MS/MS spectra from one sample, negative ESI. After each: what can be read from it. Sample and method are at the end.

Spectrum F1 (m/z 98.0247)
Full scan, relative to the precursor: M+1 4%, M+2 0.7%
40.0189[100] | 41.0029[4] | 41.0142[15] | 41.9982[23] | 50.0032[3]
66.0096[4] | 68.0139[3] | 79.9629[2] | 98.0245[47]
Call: C4H4NO2-; most likely C4H5NO2 as [M-H]-. No structure assigned. Retention 15.2 min. Energy setting: 35.

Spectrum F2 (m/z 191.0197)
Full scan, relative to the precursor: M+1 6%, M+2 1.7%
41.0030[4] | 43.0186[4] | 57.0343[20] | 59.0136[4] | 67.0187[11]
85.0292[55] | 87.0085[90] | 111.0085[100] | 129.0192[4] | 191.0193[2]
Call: Citric acid, C6H8O7, [M-H]-, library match (level 2). SMILES O=C(O)CC(O)(CC(=O)O)C(=O)O A positional isomer or stereoisomer could give the same spectrum. Retention 15.2 min. Energy setting: 35.

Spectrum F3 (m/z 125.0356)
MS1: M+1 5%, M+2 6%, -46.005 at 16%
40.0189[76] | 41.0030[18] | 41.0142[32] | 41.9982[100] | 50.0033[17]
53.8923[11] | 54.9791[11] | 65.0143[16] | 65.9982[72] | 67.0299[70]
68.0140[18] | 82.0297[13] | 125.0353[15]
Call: The ion is C5H5N2O2-. Retention 15.2 min. Energy setting: 35.

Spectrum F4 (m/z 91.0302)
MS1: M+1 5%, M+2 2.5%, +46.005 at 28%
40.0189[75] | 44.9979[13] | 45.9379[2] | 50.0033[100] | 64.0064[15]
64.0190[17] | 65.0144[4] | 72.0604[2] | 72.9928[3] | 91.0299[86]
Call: The ion is C5H3N2-. Retention 15.2 min. Energy setting: 35.

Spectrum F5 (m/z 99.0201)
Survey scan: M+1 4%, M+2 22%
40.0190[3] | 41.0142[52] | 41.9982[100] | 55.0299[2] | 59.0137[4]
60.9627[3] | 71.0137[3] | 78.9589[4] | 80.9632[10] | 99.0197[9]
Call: C3H3N2O2-; most likely C3H4N2O2 as [M-H]-. No structure assigned. Retention 15.2 min. Energy setting: 35.
Possible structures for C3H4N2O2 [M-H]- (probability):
Hydantoin, O=C1CNC(=O)N1: 0.15
2-amino-1,3-oxazol-4-one, NC1=NC(=O)CO1: 0.09
N#CNC(=O)CO (in silico): 0.07
something else: 0.69

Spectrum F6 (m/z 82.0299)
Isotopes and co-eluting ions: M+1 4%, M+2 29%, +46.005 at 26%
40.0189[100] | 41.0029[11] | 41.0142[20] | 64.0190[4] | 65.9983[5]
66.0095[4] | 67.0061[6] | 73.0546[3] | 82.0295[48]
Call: The ion is C4H4NO-. Class: Organooxygen compounds. Retention 15.2 min. Energy setting: 35.

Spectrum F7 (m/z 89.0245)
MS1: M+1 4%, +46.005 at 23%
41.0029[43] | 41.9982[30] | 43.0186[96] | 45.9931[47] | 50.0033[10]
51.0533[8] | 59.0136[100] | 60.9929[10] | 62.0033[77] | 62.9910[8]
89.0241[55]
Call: The ion is C3H5O3-. Retention 15.3 min. Energy setting: 35.

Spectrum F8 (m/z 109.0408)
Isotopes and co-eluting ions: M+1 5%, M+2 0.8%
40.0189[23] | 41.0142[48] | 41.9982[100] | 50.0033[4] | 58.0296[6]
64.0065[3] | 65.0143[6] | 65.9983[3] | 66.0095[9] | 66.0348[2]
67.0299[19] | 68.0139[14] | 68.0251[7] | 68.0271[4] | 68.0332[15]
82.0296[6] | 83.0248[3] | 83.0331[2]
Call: The ion is C5H5N2O-. Possibly formed in the source. Retention 15.3 min. Energy setting: 35.

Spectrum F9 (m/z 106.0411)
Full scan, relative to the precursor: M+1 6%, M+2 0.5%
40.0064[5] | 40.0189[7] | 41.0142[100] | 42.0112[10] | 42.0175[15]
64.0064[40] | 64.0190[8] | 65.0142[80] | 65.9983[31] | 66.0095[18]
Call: The ion is C5H4N3-. Retention 15.3 min. Energy setting: 35.

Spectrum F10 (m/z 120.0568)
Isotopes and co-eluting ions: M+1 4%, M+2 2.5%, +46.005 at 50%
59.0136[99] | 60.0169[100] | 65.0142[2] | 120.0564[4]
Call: Not annotated. Retention 15.3 min. Energy setting: 35.

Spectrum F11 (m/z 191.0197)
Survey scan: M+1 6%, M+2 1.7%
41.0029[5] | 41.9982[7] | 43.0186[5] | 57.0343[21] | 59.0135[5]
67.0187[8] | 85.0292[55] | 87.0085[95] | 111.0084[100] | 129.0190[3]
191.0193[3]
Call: [M-H]- of Citric acid (C6H8O7); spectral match. OC(=O)CC(O)(CC(=O)O)C(=O)O A positional isomer or stereoisomer could give the same spectrum. (Carboxylic acids and derivatives). Retention 15.3 min. Energy setting: 35.

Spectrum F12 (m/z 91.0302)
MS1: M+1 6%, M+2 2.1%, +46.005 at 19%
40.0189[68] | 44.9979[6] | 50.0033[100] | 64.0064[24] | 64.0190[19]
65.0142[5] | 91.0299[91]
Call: The ion is C5H3N2-. Retention 15.3 min. Energy setting: 35.

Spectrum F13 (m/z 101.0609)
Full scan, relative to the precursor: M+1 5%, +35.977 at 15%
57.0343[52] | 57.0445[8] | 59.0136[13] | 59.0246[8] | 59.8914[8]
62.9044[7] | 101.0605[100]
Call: C5H9O2-; most likely C5H10O2 as [M-H]-. No structure assigned. Retention 15.4 min. Energy setting: 35.
Possible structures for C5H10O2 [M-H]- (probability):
isovalerate, CC(C)CC(=O)O: 0.22
2-methylbutanoate, CCC(C)C(=O)O: 0.15
pent-1-ene-2,3-diol, C=C(O)C(O)CC (in silico): 0.07
something else: 0.56

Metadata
Organism or sample type: Homo sapiens
Mass spectrometer: Thermo Orbitrap Fusion Lumos Tribrid
Preparation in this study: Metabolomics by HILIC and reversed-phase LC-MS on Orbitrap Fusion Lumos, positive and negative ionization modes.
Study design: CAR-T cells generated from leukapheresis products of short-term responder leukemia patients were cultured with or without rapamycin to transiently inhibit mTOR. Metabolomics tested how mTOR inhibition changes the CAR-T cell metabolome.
Treatment: untreated control
Method: HILIC negative mode
Material: CAR-T cells
Health: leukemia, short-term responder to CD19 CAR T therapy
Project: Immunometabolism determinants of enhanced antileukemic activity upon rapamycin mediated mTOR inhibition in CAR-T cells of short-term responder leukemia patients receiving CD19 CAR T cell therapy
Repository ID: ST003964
